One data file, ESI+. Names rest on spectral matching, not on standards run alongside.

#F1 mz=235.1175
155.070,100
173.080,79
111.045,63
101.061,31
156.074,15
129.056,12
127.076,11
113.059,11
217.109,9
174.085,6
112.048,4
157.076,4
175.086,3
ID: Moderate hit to Piroximone, CCc1[nH]c(=O)[nH]c1C(=O)c1ccncc1; C11H11N3O2 as [M+NH4]+. The formula is firmer than the structure. Class: Organooxygen compounds. It comes off at 3.5 min.
Peak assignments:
  217.109 C11H13N4O+ (H2O lost)
  173.080 C9H9N4+ (C2H6O2 lost)
  111.045 C6H7O2+ (C5H8N4 lost)
  101.061 C5H9O2+ (C6H6N4 lost)

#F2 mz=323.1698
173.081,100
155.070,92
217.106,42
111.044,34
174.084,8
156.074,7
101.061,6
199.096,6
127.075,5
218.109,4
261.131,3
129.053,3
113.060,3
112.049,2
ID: Composition C14H27O8+; not identified further. Class: Fatty Acyls. (p = 0.98). It comes off at 3.8 min.
Peak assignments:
  217.106 C10H17O5+ (C4H10O3 lost)
  173.081 C8H13O4+ (C6H14O4 lost)
  155.070 C8H11O3+ (C6H16O5 lost)
  127.075 C7H11O2+ (C7H16O6 lost)
  111.044 C6H7O2+
  101.061 C5H9O2+

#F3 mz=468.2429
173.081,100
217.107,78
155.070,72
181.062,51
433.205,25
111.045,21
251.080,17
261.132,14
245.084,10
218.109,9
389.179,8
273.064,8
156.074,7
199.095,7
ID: Likely formula C20H34O11 ([M+NH4]+, ion C20H38NO11+). Class: Carboxylic acids and derivatives. (p = 0.95). It comes off at 4.8 min.
Peak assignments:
  433.205 C20H33O10+ (H2O + NH3 lost)
  389.179 C18H29O9+ (C2H9NO2 lost)
  261.132 C12H21O6+
  217.107 C10H17O5+
  199.095 C10H15O4+
  173.081 C8H13O4+
  155.070 C8H11O3+
  111.045 C6H7O2+
Ranked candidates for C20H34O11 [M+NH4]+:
  7% O=C(O)CCCCC(=O)OCCOCCOCCOCCOC(=O)CCCCC(=O)O
  5% O=C(CCCCC(=O)OCCOCCOC(=O)CCCCC(=O)OCCO)OCCO (in silico)
  88% something else

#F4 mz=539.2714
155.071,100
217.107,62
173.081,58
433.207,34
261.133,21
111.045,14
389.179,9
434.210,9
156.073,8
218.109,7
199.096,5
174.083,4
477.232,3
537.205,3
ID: Likely formula C24H42O13 ([M+H]+, ion C24H43O13+). Class: Carboxylic acids and derivatives. (p = 0.99). It comes off at 5.0 min.
Peak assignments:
  433.207 C20H33O10+ (C4H10O3 lost)
  389.179 C18H29O9+ (C6H14O4 lost)
  261.133 C12H21O6+
  217.107 C10H17O5+
  199.096 C10H15O4+
  173.081 C8H13O4+
  155.071 C8H11O3+
  111.045 C6H7O2+
Ranked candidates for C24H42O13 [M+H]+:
  13% O=C(CCCCC(=O)OCCOCCOC(=O)CCCCC(=O)OCCOCCO)OCCOCCO (in silico)
  87% something else

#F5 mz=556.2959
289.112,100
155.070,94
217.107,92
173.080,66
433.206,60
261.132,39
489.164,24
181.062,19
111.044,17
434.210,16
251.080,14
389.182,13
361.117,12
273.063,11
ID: Likely formula C24H42O13 ([M+NH4]+, ion C24H46NO13+). Class: Carboxylic acids and derivatives. (p = 0.95). It comes off at 5.0 min.
Peak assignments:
  289.112 C9H21O10+
  261.132 C12H21O6+
  217.107 C10H17O5+
  173.080 C8H13O4+
  155.070 C8H11O3+
  111.044 C6H7O2+
Ranked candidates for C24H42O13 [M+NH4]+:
  18% O=C(CCCCC(=O)OCCOCCOC(=O)CCCCC(=O)OCCOCCO)OCCOCCO (in silico)
  82% something else

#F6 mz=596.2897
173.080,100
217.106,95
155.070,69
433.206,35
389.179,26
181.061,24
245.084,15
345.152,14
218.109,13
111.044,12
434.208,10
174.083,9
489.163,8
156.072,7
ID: Likely formula C26H42O14 ([M+NH4]+, ion C26H46NO14+). Class: Carboxylic acids and derivatives. (p = 0.91). It comes off at 5.6 min.
Peak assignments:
  433.206 C20H33O10+ (C6H13NO4 lost)
  389.179 C18H29O9+
  345.152 C16H25O8+
  217.106 C10H17O5+
  173.080 C8H13O4+
  155.070 C8H11O3+
  111.044 C6H7O2+
Ranked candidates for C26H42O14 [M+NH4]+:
  19% O=C(O)CCCCC(=O)OCCOCCOC(=O)CCCCC(=O)OCCOCCOC(=O)CCCCC(=O)O (in silico)
  81% something else

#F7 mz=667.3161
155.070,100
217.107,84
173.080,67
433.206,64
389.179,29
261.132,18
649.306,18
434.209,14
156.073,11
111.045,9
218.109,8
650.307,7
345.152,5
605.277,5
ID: Likely formula C30H50O16 ([M+H]+, ion C30H51O16+). Class: Carboxylic acids and derivatives. (p = 0.97). It comes off at 5.7 min.
Peak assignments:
  649.306 C30H49O15+ (H2O lost)
  605.277 C28H45O14+ (C2H6O2 lost)
  433.206 C20H33O10+
  389.179 C18H29O9+
  261.132 C12H21O6+
  217.107 C10H17O5+
  173.080 C8H13O4+
  155.070 C8H11O3+
  111.045 C6H7O2+

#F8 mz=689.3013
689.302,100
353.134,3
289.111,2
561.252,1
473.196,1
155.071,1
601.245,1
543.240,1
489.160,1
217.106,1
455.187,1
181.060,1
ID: Likely formula C30H50O16 ([M+Na]+, ion C30H50NaO16+). Class: Carboxylic acids and derivatives. Another ion of the same compound would help confirm this. (p = 0.90). It comes off at 5.7 min.
Peak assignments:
  689.302 C30H50NaO16+ (precursor)
  543.240 C24H40NaO12+ (C6H10O4 lost)
  289.111 C9H21O10+
  181.060 C11H10NaO+
  155.071 C8H11O3+

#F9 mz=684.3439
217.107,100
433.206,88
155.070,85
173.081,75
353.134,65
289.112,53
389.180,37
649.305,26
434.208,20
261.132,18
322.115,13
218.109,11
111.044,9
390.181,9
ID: Likely formula C30H50O16 ([M+NH4]+, ion C30H54NO16+). Class: Carboxylic acids and derivatives. (p = 0.94). It comes off at 5.7 min.
Peak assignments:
  649.305 C30H49O15+ (H2O + NH3 lost)
  433.206 C20H33O10+
  389.180 C18H29O9+
  322.115 C12H20NO9+
  289.112 C9H21O10+
  261.132 C12H21O6+
  217.107 C10H17O5+
  173.081 C8H13O4+
  155.070 C8H11O3+
  111.044 C6H7O2+
Ranked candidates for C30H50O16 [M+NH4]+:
  7% O=C(CCCCC(=O)OCCOCCOC(=O)CCCCC(=O)OCCOCCOC(=O)CCCCC(=O)OCCO)OCCO (in silico)
  6% O=C(O)CCCCC(=O)OCCOCCOC(=O)CCCCC(=O)OCCOCCOC(=O)CCCCC(=O)OCCOCCO (in silico)
  87% something else

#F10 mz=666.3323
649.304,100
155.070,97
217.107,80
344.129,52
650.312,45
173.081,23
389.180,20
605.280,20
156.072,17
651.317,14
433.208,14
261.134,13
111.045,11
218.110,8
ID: Composition C30H52NO15+; not identified further. Class: Carboxylic acids and derivatives. (p = 0.96). It comes off at 6.5 min.
Peak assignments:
  649.304 C30H49O15+ (NH3 lost)
  605.280 C28H45O14+ (C2H7NO lost)
  433.208 C20H33O10+
  389.180 C18H29O9+
  344.129 C22H18NO3+
  261.134 C12H21O6+
  217.107 C10H17O5+
  173.081 C8H13O4+
  155.070 C8H11O3+
  111.045 C6H7O2+

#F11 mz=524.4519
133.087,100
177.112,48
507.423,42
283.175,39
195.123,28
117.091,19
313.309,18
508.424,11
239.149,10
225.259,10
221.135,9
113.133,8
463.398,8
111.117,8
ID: Likely formula C28H58O7 ([M+NH4]+, ion C28H62NO7+). Class: Organooxygen compounds. (p = 0.94). It comes off at 10.6 min.
Peak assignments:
  507.423 C28H59O7+ (NH3 lost)
  463.398 C26H55O6+ (C2H7NO lost)
  283.175 C12H27O7+
  239.149 C10H23O6+
  225.259 C16H33+
  195.123 C8H19O5+
  117.091 C6H13O2+
  113.133 C8H17+
  111.117 C8H15+
Ranked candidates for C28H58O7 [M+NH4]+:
  47% CCCCCCCCCCCCCCCCOCCOCCOCCOCCOCCOCCO
  53% something else

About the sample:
Species named by the depositors: Homo sapiens
Mass spectrometer: maXis
Sample: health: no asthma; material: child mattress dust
Title: Mattress Dust
Keywords: asthma
